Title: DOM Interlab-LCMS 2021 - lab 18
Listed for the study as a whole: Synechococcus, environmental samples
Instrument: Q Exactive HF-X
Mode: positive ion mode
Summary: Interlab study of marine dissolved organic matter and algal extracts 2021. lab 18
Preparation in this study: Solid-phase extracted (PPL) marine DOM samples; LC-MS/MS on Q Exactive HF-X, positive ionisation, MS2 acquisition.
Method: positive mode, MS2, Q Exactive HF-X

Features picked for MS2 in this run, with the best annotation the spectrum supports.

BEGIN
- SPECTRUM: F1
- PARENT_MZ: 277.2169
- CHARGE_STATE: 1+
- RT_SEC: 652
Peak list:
• 81.0705=10 C6H9+ (C12H20O2 lost)
• 93.0704=9 C7H9+ (C11H20O2 lost)
• 95.0861=14 C7H11+ (C11H18O2 lost)
• 107.0707=8
• 107.0860=9 C8H11+ (C10H18O2 lost)
• 109.1016=12 C8H13+ (C10H16O2 lost)
• 121.1015=11 C9H13+ (C9H16O2 lost)
• 123.1171=9 C9H15+ (C9H14O2 lost)
• 135.1169=8 C10H15+ (C8H14O2 lost)
• 149.0235=12
• 165.1276=8 C11H17O+ (C7H12O lost)
• 249.2214=28 C17H29O+ (CO lost)
• 275.2008=14
• 277.2163=100 C18H29O2+ precursor
END
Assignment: Composition C18H29O2+; not identified further.

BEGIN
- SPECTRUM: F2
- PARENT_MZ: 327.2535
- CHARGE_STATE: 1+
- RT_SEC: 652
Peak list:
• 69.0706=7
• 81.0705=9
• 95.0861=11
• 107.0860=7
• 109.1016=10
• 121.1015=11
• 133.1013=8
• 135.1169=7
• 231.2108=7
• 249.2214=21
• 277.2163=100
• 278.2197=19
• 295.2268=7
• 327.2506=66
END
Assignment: Unassigned.

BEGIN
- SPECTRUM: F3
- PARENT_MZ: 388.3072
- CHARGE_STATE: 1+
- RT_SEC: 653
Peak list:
• 69.0706=59 C5H9+
• 81.0705=77 C6H9+
• 83.0862=49 C6H11+
• 95.0861=94 C7H11+
• 109.1016=76 C8H13+
• 111.0808=50 C7H11O+
• 121.1015=58 C9H13+
• 123.1172=55 C9H15+
• 125.0601=44 C7H9O2+
• 201.1487=86 C11H21O3+ (C10H21NO2 lost)
• 215.1643=43 C12H23O3+ (C9H19NO2 lost)
• 293.2477=64 C19H33O2+ (C2H9NO3 lost)
• 321.2424=49 C20H33O3+ (CH9NO2 lost)
• 339.2533=100 C20H35O4+ (CH7NO lost)
END
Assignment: C21H42NO5+; most likely C21H38O5 as [M+NH4]+. No structure assigned. Likely class: Fatty Acyls.

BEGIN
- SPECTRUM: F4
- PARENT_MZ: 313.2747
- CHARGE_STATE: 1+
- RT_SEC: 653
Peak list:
• 57.0343=8 C3H5O+
• 57.0707=27 C4H9+
• 67.0550=6 C5H7+
• 69.0706=8 C5H9+
• 71.0863=23 C5H11+
• 81.0705=12 C6H9+
• 83.0862=10 C6H11+
• 85.1018=13 C6H13+
• 95.0861=18 C7H11+
• 97.1017=7 C7H13+
• 109.1017=12 C8H13+
• 257.2477=6 C16H33O2+ (C3H4O lost)
• 277.2166=6
• 313.2737=100 C19H37O3+ precursor
END
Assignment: Composition C19H37O3+; not identified further. Likely class: Glycerolipids.

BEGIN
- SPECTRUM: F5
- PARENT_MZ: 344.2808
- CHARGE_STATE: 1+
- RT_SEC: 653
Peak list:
• 69.0706=11 C5H9+
• 81.0706=14 C6H9+
• 95.0861=17 C7H11+
• 107.0860=11 C8H11+
• 109.1017=15 C8H13+
• 119.0859=10 C9H11+
• 121.1015=14 C9H13+
• 133.1014=11 C10H13+
• 135.1170=10 C10H15+
• 249.2214=15 C17H29O+ (C2H9NO3 lost)
• 277.2164=100 C18H29O2+ (CH9NO2 lost)
• 278.2198=18
• 295.2270=11 C18H31O3+ (CH7NO lost)
• 313.2377=12 C18H33O4+ (CH5N lost)
END
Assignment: Composition C19H38NO4+; not identified further.

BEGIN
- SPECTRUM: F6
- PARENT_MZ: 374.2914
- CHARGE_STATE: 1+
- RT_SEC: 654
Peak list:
• 69.0706=58 C5H9+
• 81.0705=71 C6H9+
• 95.0861=100 C7H11+
• 107.0859=58 C8H11+
• 109.1016=86 C8H13+
• 111.0809=58 C7H11O+
• 121.1015=73 C9H13+
• 127.0756=55 C7H11O2+
• 135.1169=51 C10H15+
• 273.2061=54 C15H29O4+ (C5H11NO lost)
• 275.2008=56 C18H27O2+ (C2H13NO3 lost)
• 293.2112=67 C18H29O3+ (C2H11NO2 lost)
• 311.2215=87 C18H31O4+ (C2H9NO lost)
• 325.2371=72 C19H33O4+ (CH7NO lost)
END
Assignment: C20H40NO5+; most likely C20H36O5 as [M+NH4]+. No structure assigned.

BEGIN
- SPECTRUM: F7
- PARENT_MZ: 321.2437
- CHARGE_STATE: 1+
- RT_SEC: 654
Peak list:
• 67.0550=24 C5H7+
• 69.0706=24 C5H9+
• 81.0705=44 C6H9+
• 95.0861=52 C7H11+
• 107.0860=29 C8H11+
• 109.1016=45 C8H13+
• 121.1015=37 C9H13+
• 123.1171=27 C9H15+ (C11H18O3 lost)
• 135.1170=28 C10H15+ (C10H18O3 lost)
• 193.1225=100 C12H17O2+ (C8H16O lost)
• 289.2164=77 C19H29O2+ (CH4O lost)
• 291.1955=64 C18H27O3+ (C2H6 lost)
• 299.0617=32
• 321.2417=76 C20H33O3+ precursor
END
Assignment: Composition C20H33O3+; not identified further. This ion alone may not settle the call. Co-elutes with F3, which gives this ion as a fragment: possibly formed in the source.

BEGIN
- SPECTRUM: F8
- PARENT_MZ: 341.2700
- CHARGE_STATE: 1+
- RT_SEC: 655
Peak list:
• 69.0706=100 C5H9+
• 81.0705=41 C6H9+
• 83.0862=68 C6H11+
• 95.0861=70 C7H11+
• 97.1017=89 C7H13+
• 109.1016=68 C8H13+
• 111.1172=46 C8H15+
• 121.1015=53 C9H13+
• 123.1172=42 C9H15+
• 137.0961=41 C9H13O+
• 155.1068=85 C9H15O2+ (C11H22O2 lost)
• 263.2372=79 C18H31O+ (C2H6O3 lost)
• 291.2319=97 C19H31O2+ (CH6O2 lost)
• 309.2426=42 C19H33O3+ (CH4O lost)
END
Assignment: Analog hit: FA 18:1;O methyl ester | [M+H-H2O]+ | delta +46.0055 | +CH2O2. That gives C20H37O4+. Treat the relationship as a lead only.

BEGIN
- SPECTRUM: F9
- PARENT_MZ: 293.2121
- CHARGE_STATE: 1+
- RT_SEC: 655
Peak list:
• 67.0550=9 C5H7+
• 81.0705=15 C6H9+
• 95.0861=21 C7H11+ (C11H18O3 lost)
• 97.0654=10 C6H9O+ (C12H20O2 lost)
• 107.0860=10 C8H11+ (C10H18O3 lost)
• 109.1017=14 C8H13+ (C10H16O3 lost)
• 121.1015=15 C9H13+ (C9H16O3 lost)
• 125.0600=22 C7H9O2+ (C11H20O lost)
• 135.1170=9 C10H15+ (C8H14O3 lost)
• 223.2059=14 C15H27O+ (C3H2O2 lost)
• 265.2164=15 C17H29O2+ (CO lost)
• 275.2009=9 C18H27O2+ (H2O lost)
• 291.2322=9
• 293.2110=100 C18H29O3+ precursor
END
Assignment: Composition C18H29O3+; not identified further.

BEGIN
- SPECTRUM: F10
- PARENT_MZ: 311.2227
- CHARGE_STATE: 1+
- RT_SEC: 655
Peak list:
• 57.0706=27 C4H9+
• 69.0706=24 C5H9+
• 71.0863=21 C5H11+
• 81.0706=24 C6H9+
• 83.0862=20 C6H11+
• 95.0861=35 C7H11+
• 97.1017=16 C7H13+
• 109.1016=26 C8H13+
• 125.0600=17 C7H9O2+ (C11H22O2 lost)
• 223.2059=29
• 265.2164=16 C17H29O2+ (CH2O2 lost)
• 293.2112=100 C18H29O3+ (H2O lost)
• 294.2145=18
• 311.2216=22 C18H31O4+ precursor
END
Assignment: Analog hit: 8-hydroxy-8-(3-octyloxiran-2-yl)octanoic acid | CCCCCCCCC1OC1C(O)CCCCCCC(=O)O | [M+H-H2O]+ | delta +13.9793 | +O -H2. Ion formula C18H31O4+. The formula is firmer than the structure. Co-elutes with F6, which gives this ion as a fragment: possibly formed in the source.

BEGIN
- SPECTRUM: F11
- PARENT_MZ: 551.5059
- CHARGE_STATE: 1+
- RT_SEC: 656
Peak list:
• 57.0706=49 C4H9+
• 67.0550=12 C5H7+
• 69.0706=14 C5H9+
• 71.0863=46 C5H11+
• 81.0705=28 C6H9+
• 83.0862=22 C6H11+
• 85.1018=28 C6H13+
• 95.0861=43 C7H11+
• 97.1017=14 C7H13+
• 109.1016=25 C8H13+
• 123.1171=13 C9H15+
• 137.1326=6 C10H17+
• 239.2371=18 C16H31O+
• 551.5041=100 C35H67O4+ precursor
END
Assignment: Composition C35H67O4+; not identified further.

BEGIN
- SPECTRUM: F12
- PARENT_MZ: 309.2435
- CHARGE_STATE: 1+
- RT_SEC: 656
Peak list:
• 69.0706=45 C5H9+
• 81.0705=46 C6H9+
• 83.0861=30 C6H11+
• 93.0705=27 C7H9+
• 95.0860=63 C7H11+
• 109.1016=47 C8H13+
• 121.1015=35 C9H13+ (C10H20O3 lost)
• 135.1170=30 C10H15+ (C9H18O3 lost)
• 223.2059=30 C15H27O+ (C4H6O2 lost)
• 277.2163=43 C18H29O2+ (CH4O lost)
• 291.2318=46 C19H31O2+ (H2O lost)
• 293.2111=100 C18H29O3+ (CH4 lost)
• 307.2267=54
• 309.2424=70 C19H33O3+ precursor
END
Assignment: Composition C19H33O3+; not identified further. May be an in-source fragment of F8.

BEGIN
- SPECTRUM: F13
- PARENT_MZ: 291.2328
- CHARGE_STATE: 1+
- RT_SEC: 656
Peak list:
• 67.0550=20 C5H7+
• 81.0705=32 C6H9+
• 93.0704=29 C7H9+ (C12H22O2 lost)
• 95.0860=39 C7H11+ (C12H20O2 lost)
• 107.0860=26 C8H11+ (C11H20O2 lost)
• 109.1016=26 C8H13+ (C11H18O2 lost)
• 121.1015=49 C9H13+ (C10H18O2 lost)
• 123.1171=18 C9H15+ (C10H16O2 lost)
• 125.0600=25 C7H9O2+ (C12H22 lost)
• 135.1169=29 C10H15+ (C9H16O2 lost)
• 223.2059=17 C15H27O+ (C4H4O lost)
• 265.2162=18 C17H29O2+ (C2H2 lost)
• 289.2163=22
• 291.2319=100 C19H31O2+ precursor
END
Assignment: Composition C19H31O2+; not identified further.

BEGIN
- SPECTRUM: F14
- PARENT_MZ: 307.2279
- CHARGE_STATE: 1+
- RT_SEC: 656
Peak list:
• 67.0549=13 C5H7+
• 69.0706=10 C5H9+
• 81.0705=21 C6H9+
• 93.0704=11 C7H9+
• 95.0860=22 C7H11+
• 107.0859=11 C8H11+
• 109.1016=17 C8H13+ (C11H18O3 lost)
• 121.1015=16 C9H13+ (C10H18O3 lost)
• 123.1171=9 C9H15+ (C10H16O3 lost)
• 133.1013=8 C10H13+ (C9H18O3 lost)
• 135.1170=13 C10H15+ (C9H16O3 lost)
• 275.2008=14 C18H27O2+ (CH4O lost)
• 289.2163=11 C19H29O2+ (H2O lost)
• 307.2265=100 C19H31O3+ precursor
END
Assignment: Composition C19H31O3+; not identified further.

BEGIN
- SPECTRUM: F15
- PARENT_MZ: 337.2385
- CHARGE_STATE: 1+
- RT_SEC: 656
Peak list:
• 69.0706=37 C5H9+
• 81.0705=38 C6H9+
• 83.0862=30 C6H11+
• 95.0861=53 C7H11+
• 97.1017=28 C7H13+
• 109.1016=53 C8H13+
• 121.1014=31 C9H13+
• 123.1171=26 C9H15+
• 135.1170=27 C10H15+
• 249.1849=29 C16H25O2+ (C4H8O2 lost)
• 277.2161=48 C18H29O2+ (C2H4O2 lost)
• 305.2111=100 C19H29O3+ (CH4O lost)
• 307.2270=29 C19H31O3+ (CH2O lost)
• 337.2365=27 C20H33O4+ precursor
END
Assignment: Composition C20H33O4+; not identified further.

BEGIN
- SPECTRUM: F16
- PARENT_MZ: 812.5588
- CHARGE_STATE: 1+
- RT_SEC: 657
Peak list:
• 57.0706=11 C4H9+
• 71.0862=9 C5H11+
• 81.0705=6 C6H9+
• 83.0861=5 C6H11+
• 85.1017=7 C6H13+
• 95.0861=9 C7H11+
• 109.1017=5 C8H13+
• 239.2370=9 C16H31O+
• 313.2737=100 C19H37O3+
• 314.2769=17
• 465.2507=4
• 539.2891=11 C25H47O10S+
• 551.5040=30 C35H67O4+
• 552.5071=9
END
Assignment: Lipid: SQDG 16:0_16:0 (C41H78O12S, [M+NH4]+). The spectrum gives chain length, not branching or attachment site.

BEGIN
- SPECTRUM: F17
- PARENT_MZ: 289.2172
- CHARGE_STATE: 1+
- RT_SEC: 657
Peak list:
• 81.0706=13 C6H9+
• 93.0705=11 C7H9+ (C12H20O2 lost)
• 95.0861=18 C7H11+ (C12H18O2 lost)
• 107.0860=12 C8H11+ (C11H18O2 lost)
• 109.1016=11 C8H13+ (C11H16O2 lost)
• 119.0859=12 C9H11+ (C10H18O2 lost)
• 121.1015=16 C9H13+ (C10H16O2 lost)
• 133.1014=15 C10H13+ (C9H16O2 lost)
• 135.1170=11 C10H15+ (C9H14O2 lost)
• 145.1013=10 C11H13+ (C8H16O2 lost)
• 147.1170=12 C11H15+ (C8H14O2 lost)
• 161.1327=9 C12H17+ (C7H12O2 lost)
• 271.2059=9 C19H27O+ (H2O lost)
• 289.2163=100 C19H29O2+ precursor
END
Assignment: Composition C19H29O2+; not identified further.

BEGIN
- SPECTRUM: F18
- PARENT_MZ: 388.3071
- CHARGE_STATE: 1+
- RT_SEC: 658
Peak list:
• 81.0705=30 C6H9+
• 95.0861=50 C7H11+
• 109.1016=32 C8H13+
• 121.1015=17 C9H13+
• 123.1170=21 C9H15+
• 137.1324=16 C10H17+
• 243.2105=16 C18H27+ (C3H15NO5 lost)
• 261.2215=30 C18H29O+ (C3H13NO4 lost)
• 279.2316=17 C18H31O2+ (C3H11NO3 lost)
• 289.2163=41 C19H29O2+ (C2H13NO3 lost)
• 293.2475=100 C19H33O2+ (C2H9NO3 lost)
• 294.2507=18
• 307.2265=58 C19H31O3+ (C2H11NO2 lost)
• 339.2529=48 C20H35O4+ (CH7NO lost)
END
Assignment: C21H42NO5+; most likely C21H38O5 as [M+NH4]+. No structure assigned.

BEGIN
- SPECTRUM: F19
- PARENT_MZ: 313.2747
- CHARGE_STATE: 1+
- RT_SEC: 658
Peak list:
• 57.0342=7 C3H5O+
• 57.0706=28 C4H9+
• 67.0549=6 C5H7+
• 69.0706=7 C5H9+
• 71.0862=22 C5H11+
• 81.0705=11 C6H9+
• 83.0861=11 C6H11+
• 85.1018=14 C6H13+
• 95.0860=16 C7H11+
• 97.1016=7 C7H13+
• 109.1016=10 C8H13+
• 123.1171=6 C9H15+ (C10H22O3 lost)
• 257.2472=5 C16H33O2+ (C3H4O lost)
• 313.2735=100 C19H37O3+ precursor
END
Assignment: Composition C19H37O3+; not identified further.

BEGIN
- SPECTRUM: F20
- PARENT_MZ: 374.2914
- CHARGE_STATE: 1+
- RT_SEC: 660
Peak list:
• 69.0706=21 C5H9+
• 81.0705=25 C6H9+
• 95.0861=28 C7H11+
• 109.1016=30 C8H13+
• 111.0445=19 C6H7O2+
• 121.1015=27 C9H13+
• 123.1172=19 C9H15+
• 135.1170=20 C10H15+
• 237.2213=22 C16H29O+ (C4H11NO4 lost)
• 265.2164=32 C17H29O2+ (C3H11NO3 lost)
• 275.2008=45 C18H27O2+ (C2H13NO3 lost)
• 293.2112=78 C18H29O3+ (C2H11NO2 lost)
• 311.2216=100 C18H31O4+ (C2H9NO lost)
• 325.2373=46 C19H33O4+ (CH7NO lost)
END
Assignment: C20H40NO5+; most likely C20H36O5 as [M+NH4]+. No structure assigned.
